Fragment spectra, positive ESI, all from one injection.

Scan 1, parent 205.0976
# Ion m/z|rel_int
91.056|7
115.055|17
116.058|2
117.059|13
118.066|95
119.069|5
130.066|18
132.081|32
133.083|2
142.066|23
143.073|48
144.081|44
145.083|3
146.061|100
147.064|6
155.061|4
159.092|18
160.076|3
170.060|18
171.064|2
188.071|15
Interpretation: [M+H]+, C11H12N2O2, NC(Cc1c[nH]c2ccccc12)C(=O)O, Tryptophan [level 2]. Compound class: Indoles and derivatives. Elutes at 153 s.
Peak formulas, by exact mass: 115.055 C9H7+ loss of C2H6N2O2; 118.066 C8H8N+ loss of C3H5NO2; 130.066 C9H8N+ indolylmethyl (quinolinium); 132.081 C9H10N+ loss of C2H3NO2; 142.066 C10H8N+ loss of CH5NO2; 143.073 C10H9N+•; 144.081 C10H10N+ loss of CH3NO2; 146.061 C9H8NO+ loss of C2H5NO; 159.092 C10H11N2+ tryptophan immonium; 170.060 C11H8NO+ loss of H2O + NH3; 188.071 C11H10NO2+ loss of NH3

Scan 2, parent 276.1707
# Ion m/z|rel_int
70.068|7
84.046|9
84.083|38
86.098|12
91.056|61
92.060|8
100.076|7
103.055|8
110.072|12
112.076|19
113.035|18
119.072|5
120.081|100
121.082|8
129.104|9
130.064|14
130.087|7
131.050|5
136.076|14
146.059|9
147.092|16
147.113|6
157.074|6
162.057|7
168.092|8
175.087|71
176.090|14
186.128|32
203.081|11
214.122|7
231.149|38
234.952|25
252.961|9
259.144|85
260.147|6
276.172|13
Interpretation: The ion is C15H22N3O2+. Class: Carboxylic acids and derivatives. Elutes at 156 s.
Structure candidates for C15H21N3O2 [M+H]+, most likely first: 3-(4-aminobutyl)-6-benzylpiperazine-2,5-dione, NCCCCC1NC(=O)C(Cc2ccccc2)NC1=O (0.41); not listed (0.59)
Peak formulas, by exact mass: 100.076 C5H10NO+; 103.055 C8H7+; 110.072 C5H8N3+; 112.076 C6H10NO+; 113.035 C4H5N2O2+; 130.087 C6H12NO2+; 131.050 C9H7O+; 136.076 C8H10NO+; 147.092 C9H11N2+; 147.113 C6H15N2O2+; 175.087 C10H11N2O+; 186.128 C13H16N+ loss of C2H6N2O2; 203.081 C11H11N2O2+ loss of C4H11N; 214.122 C14H16NO+ loss of CH6N2O; 231.149 C14H19N2O+ loss of CH3NO; 276.172 C15H22N3O2+ (precursor)

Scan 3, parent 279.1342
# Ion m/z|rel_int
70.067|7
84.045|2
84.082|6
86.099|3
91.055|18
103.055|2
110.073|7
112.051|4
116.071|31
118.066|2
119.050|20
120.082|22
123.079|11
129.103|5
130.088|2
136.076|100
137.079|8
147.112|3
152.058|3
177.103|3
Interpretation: Formula C14H18N2O4, ion [M+H]+. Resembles tyrosyl-proline (NC(Cc1ccc(O)cc1)C(=O)N1CCCC1C(=O)O) but not peak for peak; possibly an isomer. (Organic acids and derivatives / Carboxylic acids and derivatives). Elutes at 157 s.
Peak formulas, by exact mass: 84.045 C4H6NO+; 84.082 C5H10N+; 91.055 C7H7+; 116.071 C5H10NO2+; 118.066 C8H8N+; 119.050 C8H7O+; 136.076 C8H10NO+

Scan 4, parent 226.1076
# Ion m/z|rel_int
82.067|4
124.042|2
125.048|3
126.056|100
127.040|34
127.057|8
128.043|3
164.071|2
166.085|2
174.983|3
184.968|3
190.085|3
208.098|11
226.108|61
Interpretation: C11H16NO4+; most likely C11H15NO4 as [M+H]+. No structure assigned. Elutes at 160 s.
Structure candidates for C11H15NO4 [M+H]+, most likely first: 5-(3-hydroxy-2-methyl-4-oxo-1-pyridinyl)pentanoic acid, Cc1c(O)c(=O)ccn1CCCCC(=O)O (0.22); not listed (0.78)
Peak formulas, by exact mass: 126.056 C6H8NO2+; 127.040 C6H7O3+ loss of C5H9NO; 208.098 C11H14NO3+ loss of H2O; 226.108 C11H16NO4+ (precursor)

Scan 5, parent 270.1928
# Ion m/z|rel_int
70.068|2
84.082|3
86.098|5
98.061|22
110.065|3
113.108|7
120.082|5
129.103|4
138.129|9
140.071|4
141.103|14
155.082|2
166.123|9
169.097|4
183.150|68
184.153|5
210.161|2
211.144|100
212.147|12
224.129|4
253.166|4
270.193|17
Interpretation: C12H24N5O2+; most likely C12H23N5O2 as [M+H]+. No structure assigned. Class: Carboxylic acids and derivatives. Elutes at 164 s.
Structure candidates for C12H23N5O2 [M+H]+, most likely first: cyclo(L-Leu-Arg), CC(C)CC1NC(=O)C(CCCNC(=N)N)NC1=O (0.44); CCC(C)C1NC(=O)C(CCCNC(=N)N)NC1=O (in silico) (0.07); not listed (0.49)
Peak formulas, by exact mass: 98.061 C5H8NO+; 113.108 C6H13N2+; 138.129 C9H16N+; 141.103 C7H13N2O+; 166.123 C10H16NO+; 183.150 C10H19N2O+ loss of C2H5N3O; 211.144 C11H19N2O2+ loss of CH5N3; 253.166 C12H21N4O2+ loss of NH3; 270.193 C12H24N5O2+ (precursor)

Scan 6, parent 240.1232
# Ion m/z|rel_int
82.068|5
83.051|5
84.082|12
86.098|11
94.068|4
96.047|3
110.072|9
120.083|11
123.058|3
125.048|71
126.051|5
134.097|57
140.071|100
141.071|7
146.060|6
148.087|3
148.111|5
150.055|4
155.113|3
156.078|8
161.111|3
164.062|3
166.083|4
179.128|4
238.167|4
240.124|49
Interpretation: C12H18NO4+; most likely C12H17NO4 as [M+H]+. No structure assigned. Elutes at 174 s.
Peak formulas, by exact mass: 84.082 C5H10N+; 125.048 C6H7NO2+•; 134.097 C9H12N+; 140.071 C7H10NO2+; 141.071 C11H9+ loss of CH9NO4; 146.060 C9H8NO+ loss of C3H10O3; 240.124 C12H18NO4+ (precursor)

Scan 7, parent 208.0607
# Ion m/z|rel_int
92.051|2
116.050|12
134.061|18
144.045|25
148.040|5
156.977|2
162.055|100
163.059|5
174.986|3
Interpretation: C10H10NO4+; most likely C10H9NO4 as [M+H]+. No structure assigned. Class: Indoles and derivatives. Elutes at 181 s.
Structure candidates for C10H9NO4 [M+H]+, most likely first: 2-(7-hydroxy-2-oxo-1,3-dihydroindol-3-yl)acetic acid, O=C(O)CC1C(=O)Nc2c(O)cccc21 (0.14); 2-(6-hydroxy-2-oxo-1,3-dihydroindol-3-yl)acetic acid, O=C(O)CC1C(=O)Nc2cc(O)ccc21 (0.05); 2-(5-hydroxy-2-oxo-1,3-dihydroindol-3-yl)acetic acid, O=C(O)CC1C(=O)Nc2ccc(O)cc21 (in silico) (0.03); not listed (0.78)
Peak formulas, by exact mass: 116.050 C8H6N+ loss of C2H4O4; 134.061 C8H8NO+ loss of C2H2O3; 144.045 C9H6NO+ loss of CH2O2 + H2O; 148.040 C8H6NO2+ loss of C2H4O2; 162.055 C9H8NO2+ loss of CH2O2

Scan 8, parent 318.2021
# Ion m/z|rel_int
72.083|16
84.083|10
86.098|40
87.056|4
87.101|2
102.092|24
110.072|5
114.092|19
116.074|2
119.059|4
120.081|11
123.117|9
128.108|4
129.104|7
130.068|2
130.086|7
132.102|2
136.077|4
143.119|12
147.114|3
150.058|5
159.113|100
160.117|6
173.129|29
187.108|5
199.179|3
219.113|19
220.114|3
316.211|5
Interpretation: C14H28N3O5+; most likely C14H27N3O5 as [M+H]+. No structure assigned. Class: Carboxylic acids and derivatives. Elutes at 189 s.
Structure candidates for C14H27N3O5 [M+H]+, most likely first: Ser-Val-Leu, CC(C)CC(NC(=O)C(NC(=O)C(N)CO)C(C)C)C(=O)O (0.14); Ser-Val-Ile, CCC(C)C(NC(=O)C(NC(=O)C(N)CO)C(C)C)C(=O)O (0.07); not listed (0.79)
Peak formulas, by exact mass: 87.056 C3H7N2O+; 102.092 C5H12NO+; 110.072 C5H8N3+; 114.092 C6H12NO+; 123.117 C9H15+; 128.108 C7H14NO+; 129.104 C6H13N2O+; 130.086 C6H12NO2+; 143.119 C7H15N2O+; 159.113 C7H15N2O2+; 173.129 C8H17N2O2+; 187.108 C8H15N2O3+; 219.113 C12H15N2O2+ loss of C2H13NO3

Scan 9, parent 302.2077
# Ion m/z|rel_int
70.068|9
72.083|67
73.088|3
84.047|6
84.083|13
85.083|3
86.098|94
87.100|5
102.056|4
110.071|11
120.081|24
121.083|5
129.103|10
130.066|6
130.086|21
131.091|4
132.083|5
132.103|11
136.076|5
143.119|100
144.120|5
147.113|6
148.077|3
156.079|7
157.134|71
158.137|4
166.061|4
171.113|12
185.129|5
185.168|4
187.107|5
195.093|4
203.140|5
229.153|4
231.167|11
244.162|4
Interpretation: C14H28N3O4+; most likely C14H27N3O4 as [M+H]+. No structure assigned. Elutes at 192 s.
Structure candidates for C14H27N3O4 [M+H]+, most likely first: Ala-Ile-Val, CCC(C)C(NC(=O)C(C)N)C(=O)NC(C(=O)O)C(C)C (0.08); Ala-Val-Ile, CCC(C)C(NC(=O)C(NC(=O)C(C)N)C(C)C)C(=O)O (0.07); not listed (0.85)
Peak formulas, by exact mass: 102.056 C4H8NO2+; 110.071 C5H8N3+; 129.103 C6H13N2O+; 130.066 C9H8N+; 130.086 C6H12NO2+; 132.103 C6H14NO2+; 136.076 C8H10NO+; 143.119 C7H15N2O+; 147.113 C6H15N2O2+; 157.134 C8H17N2O+; 171.113 C8H15N2O2+; 185.129 C9H17N2O2+; 187.107 C8H15N2O3+; 203.140 C9H19N2O3+ loss of C5H9NO

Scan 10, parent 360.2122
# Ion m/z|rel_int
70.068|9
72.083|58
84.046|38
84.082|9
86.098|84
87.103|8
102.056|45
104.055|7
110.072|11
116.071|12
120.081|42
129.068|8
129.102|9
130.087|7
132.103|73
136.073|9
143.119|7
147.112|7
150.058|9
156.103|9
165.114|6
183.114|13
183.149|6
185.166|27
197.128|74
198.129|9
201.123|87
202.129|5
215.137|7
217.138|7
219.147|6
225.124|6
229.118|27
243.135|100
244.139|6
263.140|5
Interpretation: C16H30N3O6+; most likely C16H29N3O6 as [M+H]+. No structure assigned. Elutes at 197 s.
Structure candidates for C16H29N3O6 [M+H]+, most likely first: Val-Glu-Leu, CC(C)CC(NC(=O)C(CCC(=O)O)NC(=O)C(N)C(C)C)C(=O)O (0.13); Val-Glu-Ile, CCC(C)C(NC(=O)C(CCC(=O)O)NC(=O)C(N)C(C)C)C(=O)O (0.05); Glu-Val-Leu, CC(C)CC(NC(=O)C(NC(=O)C(N)CCC(=O)O)C(C)C)C(=O)O (0.04); not listed (0.78)
Peak formulas, by exact mass: 102.056 C4H8NO2+; 110.072 C5H8N3+; 116.071 C5H10NO2+; 129.102 C6H13N2O+; 130.087 C6H12NO2+; 132.103 C6H14NO2+; 147.112 C6H15N2O2+; 156.103 C8H14NO2+; 183.114 C9H15N2O2+; 183.149 C10H19N2O+; 185.166 C10H21N2O+; 197.128 C10H17N2O2+; 201.123 C9H17N2O3+; 225.124 C11H17N2O3+; 229.118 C10H17N2O4+; 243.135 C11H19N2O4+; 263.140 C14H19N2O3+ loss of C2H11NO3

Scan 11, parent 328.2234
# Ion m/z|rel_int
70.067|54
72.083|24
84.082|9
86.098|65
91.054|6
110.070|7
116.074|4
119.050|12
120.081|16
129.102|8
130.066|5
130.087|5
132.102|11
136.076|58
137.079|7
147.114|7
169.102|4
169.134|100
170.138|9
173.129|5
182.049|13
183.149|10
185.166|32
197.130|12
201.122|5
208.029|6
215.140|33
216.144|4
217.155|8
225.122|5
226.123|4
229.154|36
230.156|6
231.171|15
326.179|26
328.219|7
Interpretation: C16H30N3O4+; most likely C16H29N3O4 as [M+H]+. No structure assigned. Elutes at 198 s.
Structure candidates for C16H29N3O4 [M+H]+, most likely first: Pro-Val-Ile, CCC(C)C(NC(=O)C(NC(=O)C1CCCN1)C(C)C)C(=O)O (0.20); not listed (0.80)
Peak formulas, by exact mass: 84.082 C5H10N+; 91.054 C7H7+; 119.050 C8H7O+; 129.102 C6H13N2O+; 130.066 C9H8N+; 130.087 C6H12NO2+; 132.102 C6H14NO2+; 136.076 C8H10NO+; 147.114 C6H15N2O2+; 169.102 C13H13+; 169.134 C9H17N2O+; 173.129 C8H17N2O2+; 183.149 C10H19N2O+; 185.166 C10H21N2O+; 197.130 C10H17N2O2+; 215.140 C10H19N2O3+; 217.155 C10H21N2O3+; 231.171 C11H23N2O3+ loss of C5H7NO

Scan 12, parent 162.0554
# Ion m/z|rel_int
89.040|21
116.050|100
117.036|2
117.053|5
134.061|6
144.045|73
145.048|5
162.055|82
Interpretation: C9H8NO2+; most likely C9H7NO2 as [M+H]+. No structure assigned. Elutes at 198 s.
Structure candidates for C9H7NO2 [M+H]+, most likely first: 2,4-Quinolinediol, Oc1cc(O)c2ccccc2n1 (0.21); 2,8-Quinolinediol, O=c1ccc2cccc(O)c2[nH]1 (0.06); quinoline-2,6-diol, Oc1ccc2nc(O)ccc2c1 (0.04); 7-hydroxy-1H-quinolin-2-one, O=c1ccc2ccc(O)cc2[nH]1 (0.04); not listed (0.65)
Peak formulas, by exact mass: 116.050 C8H6N+ loss of CH2O2; 134.061 C8H8NO+ loss of CO; 144.045 C9H6NO+ loss of H2O; 162.055 C9H8NO2+ (precursor)

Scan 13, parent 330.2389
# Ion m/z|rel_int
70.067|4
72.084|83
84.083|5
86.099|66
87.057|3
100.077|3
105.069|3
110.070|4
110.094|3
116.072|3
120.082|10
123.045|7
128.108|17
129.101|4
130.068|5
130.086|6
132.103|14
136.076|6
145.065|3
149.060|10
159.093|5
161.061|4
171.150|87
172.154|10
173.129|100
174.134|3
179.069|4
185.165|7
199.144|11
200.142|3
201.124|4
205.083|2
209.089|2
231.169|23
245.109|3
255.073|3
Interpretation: C16H32N3O4+; most likely C16H31N3O4 as [M+H]+. No structure assigned. Elutes at 206 s.
Structure candidates for C16H31N3O4 [M+H]+, most likely first: Val-Val-Ile, CCC(C)C(NC(=O)C(NC(=O)C(N)C(C)C)C(C)C)C(=O)O (0.30); Val-Val-Leu, CC(C)CC(NC(=O)C(NC(=O)C(N)C(C)C)C(C)C)C(=O)O (0.09); not listed (0.61)
Peak formulas, by exact mass: 123.045 C7H7O2+; 128.108 C7H14NO+; 130.086 C6H12NO2+; 132.103 C6H14NO2+; 136.076 C8H10NO+; 149.060 C9H9O2+; 159.093 C10H11N2+; 161.061 C10H9O2+; 171.150 C9H19N2O+; 173.129 C8H17N2O2+; 185.165 C10H21N2O+; 201.124 C9H17N2O3+

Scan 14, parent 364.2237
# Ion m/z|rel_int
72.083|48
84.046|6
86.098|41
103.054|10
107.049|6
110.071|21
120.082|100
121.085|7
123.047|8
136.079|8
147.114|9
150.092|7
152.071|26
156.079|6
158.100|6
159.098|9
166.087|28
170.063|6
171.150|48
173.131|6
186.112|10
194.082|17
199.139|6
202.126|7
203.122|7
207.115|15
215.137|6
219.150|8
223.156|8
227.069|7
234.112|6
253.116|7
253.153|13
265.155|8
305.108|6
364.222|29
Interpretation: C19H30N3O4+; most likely C19H29N3O4 as [M+H]+. No structure assigned. Class: Polypeptides. Elutes at 216 s.
Structure candidates for C19H29N3O4 [M+H]+, most likely first: Val-Val-Phe, CC(C)C(N)C(=O)NC(C(=O)NC(Cc1ccccc1)C(=O)O)C(C)C (0.29); not listed (0.71)
Peak formulas, by exact mass: 103.054 C8H7+; 107.049 C7H7O+; 110.071 C5H8N3+; 147.114 C6H15N2O2+; 150.092 C9H12NO+; 152.071 C8H10NO2+; 166.087 C9H12NO2+; 171.150 C9H19N2O+; 194.082 C10H12NO3+; 207.115 C11H15N2O2+; 219.150 C13H19N2O+; 234.112 C13H16NO3+; 265.155 C14H21N2O3+ loss of C5H9NO; 364.222 C19H30N3O4+ (precursor)

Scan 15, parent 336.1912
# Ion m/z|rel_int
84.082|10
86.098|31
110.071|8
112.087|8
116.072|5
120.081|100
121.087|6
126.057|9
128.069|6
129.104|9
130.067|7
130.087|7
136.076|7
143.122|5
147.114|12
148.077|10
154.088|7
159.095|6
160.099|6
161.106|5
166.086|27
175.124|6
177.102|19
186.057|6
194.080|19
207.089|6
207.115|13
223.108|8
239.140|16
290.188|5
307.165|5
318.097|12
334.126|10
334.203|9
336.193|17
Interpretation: C17H26N3O4+; most likely C17H25N3O4 as [M+H]+. No structure assigned. Elutes at 217 s.
Structure candidates for C17H25N3O4 [M+H]+, most likely first: Gly-Leu-Phe, CC(C)CC(NC(=O)CN)C(=O)NC(Cc1ccccc1)C(=O)O (0.17); Leu-Gly-Phe, CC(C)CC(N)C(=O)NCC(=O)NC(Cc1ccccc1)C(=O)O (0.12); Gly-Phe-Leu, CC(C)CC(NC(=O)C(Cc1ccccc1)NC(=O)CN)C(=O)O (0.07); Phe-Gly-Ile, CCC(C)C(NC(=O)CNC(=O)C(N)Cc1ccccc1)C(=O)O (0.04); Gly-Phe-Ile, CCC(C)C(NC(=O)C(Cc1ccccc1)NC(=O)CN)C(=O)O (0.03); not listed (0.57)
Peak formulas, by exact mass: 84.082 C5H10N+; 110.071 C5H8N3+; 112.087 C5H10N3+; 116.072 C5H10NO2+; 129.104 C6H13N2O+; 130.087 C6H12NO2+; 136.076 C8H10NO+; 147.114 C6H15N2O2+; 148.077 C9H10NO+; 166.086 C9H12NO2+; 175.124 C11H15N2+; 177.102 C10H13N2O+; 223.108 C11H15N2O3+; 239.140 C12H19N2O3+ loss of C5H7NO; 290.188 C16H24N3O2+ loss of CH2O2; 307.165 C16H23N2O4+ loss of CH3N; 336.193 C17H26N3O4+ (precursor)

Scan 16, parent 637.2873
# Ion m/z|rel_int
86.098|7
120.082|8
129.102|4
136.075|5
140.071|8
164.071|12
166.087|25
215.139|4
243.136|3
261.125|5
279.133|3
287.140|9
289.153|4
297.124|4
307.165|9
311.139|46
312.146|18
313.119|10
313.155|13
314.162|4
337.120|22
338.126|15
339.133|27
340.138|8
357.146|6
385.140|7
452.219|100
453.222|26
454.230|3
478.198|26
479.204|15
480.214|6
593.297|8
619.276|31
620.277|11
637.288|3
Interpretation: C33H41N4O9+; most likely C33H40N4O9 as [M+H]+. No structure assigned. Elutes at 231 s.
Structure candidates for C33H40N4O9 [M+H]+, most likely first: CC1=C(CCC(=O)O)C(=Cc2[nH]c(CC3NC(=O)C(C(O)CO)=C3C)c(C)c2CCC(=O)O)N=C1C=C1NC(=O)C(C)=C1CCO (in silico) (0.06); Cc1c(C=O)[nH]c(Cc2[nH]c3c(c2C)C(=O)C(C(=O)O)C3c2[nH]c(CC3NC(=O)C(CO)C3C)c(C)c2CCC(=O)O)c1CCO (in silico) (0.04); not listed (0.90)
Peak formulas, by exact mass: 140.071 C7H10NO2+; 164.071 C9H10NO2+; 166.087 C9H12NO2+; 215.139 C10H19N2O3+; 261.125 C14H17N2O3+; 287.140 C16H19N2O3+; 297.124 C17H17N2O3+; 307.165 C16H23N2O4+; 311.139 C18H19N2O3+; 313.119 C17H17N2O4+; 313.155 C18H21N2O3+; 337.120 C19H17N2O4+; 338.126 C16H20NO7+; 339.133 C16H21NO7+•; 357.146 C19H21N2O5+; 385.140 C20H21N2O6+; 452.219 C25H30N3O5+; 478.198 C26H28N3O6+; 479.204 C23H31N2O9+; 480.214 C26H30N3O6+; 593.297 C32H41N4O7+ loss of CO2; 619.276 C33H39N4O8+ loss of H2O; 637.288 C33H41N4O9+ (precursor)

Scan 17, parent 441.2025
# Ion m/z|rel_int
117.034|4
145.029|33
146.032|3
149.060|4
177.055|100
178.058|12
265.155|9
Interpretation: Diferuloyl putrescine, C24H28N2O6, [M+H]+, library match (level 2). SMILES COc1cc(C=CC(=O)NCCCCNC(=O)C=Cc2ccc(O)c(OC)c2)ccc1O. Class: Phenols. Elutes at 265 s.
Peak formulas, by exact mass: 117.034 C8H5O+; 145.029 C9H5O2+; 149.060 C9H9O2+; 177.055 C10H9O3+ feruloyl acylium; 265.155 C14H21N2O3+

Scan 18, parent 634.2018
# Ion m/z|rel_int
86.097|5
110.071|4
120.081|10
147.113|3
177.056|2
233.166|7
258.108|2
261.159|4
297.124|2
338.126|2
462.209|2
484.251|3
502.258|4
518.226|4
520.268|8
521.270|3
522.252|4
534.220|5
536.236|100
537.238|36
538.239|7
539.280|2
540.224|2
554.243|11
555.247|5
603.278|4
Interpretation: Unassigned. Elutes at 279 s.

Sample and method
Organism: Mus musculus
Instrument: maXis
Preparation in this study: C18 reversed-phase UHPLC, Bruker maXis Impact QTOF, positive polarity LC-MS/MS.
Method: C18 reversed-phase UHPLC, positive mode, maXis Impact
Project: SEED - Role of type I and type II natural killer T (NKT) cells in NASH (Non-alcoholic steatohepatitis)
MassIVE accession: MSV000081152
